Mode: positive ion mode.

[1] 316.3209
316.3212 [1.00] precursor
106.0867 [0.34]
88.0763 [0.21]
57.0706 [0.13] C4H9+
71.0861 [0.08] C5H11+
70.0657 [0.07]
85.1017 [0.07] C6H13+
80.9482 [0.07]
298.3115 [0.03] C19H40NO+ (H2O lost)
161.8759 [0.02]
ID: The ion is C19H42NO2+. (p = 1.00). RT 413 s.

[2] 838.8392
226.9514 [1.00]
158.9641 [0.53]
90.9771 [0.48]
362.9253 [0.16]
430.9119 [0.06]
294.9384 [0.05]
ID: Unknown. RT 414 s.

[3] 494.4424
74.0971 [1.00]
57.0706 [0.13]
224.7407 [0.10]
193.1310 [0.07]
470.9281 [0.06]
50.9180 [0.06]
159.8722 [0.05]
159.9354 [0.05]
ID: Unassigned. RT 417 s.

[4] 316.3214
316.3210 [1.00] precursor
106.0866 [0.28]
88.0762 [0.18]
57.0705 [0.09] C4H9+
71.0861 [0.08] C5H11+
70.0656 [0.07]
80.9483 [0.05]
298.3096 [0.03]
85.1015 [0.03] C6H13+
102.0913 [0.02]
262.3244 [0.02]
73.0287 [0.02] C3H5O2+
129.0581 [0.02]
ID: The ion is C19H42NO2+. (p = 1.00). RT 419 s.

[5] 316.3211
316.3211 [1.00] precursor
106.0867 [0.23]
88.0763 [0.18]
57.0706 [0.09] C4H9+
70.0659 [0.08]
303.3333 [0.08]
71.0860 [0.07] C5H11+
298.3108 [0.05] C19H40NO+ (H2O lost)
80.9484 [0.04]
85.1016 [0.04] C6H13+
202.0959 [0.02]
102.0917 [0.02]
137.9111 [0.02]
155.0280 [0.02]
ID: The ion is C19H42NO2+. (p = 1.00). RT 425 s.

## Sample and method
Organism or sample type: Bacillus subtilis
Treatment: untreated control
Project: ChemProp2-Xenobiotic Metabolism
Repository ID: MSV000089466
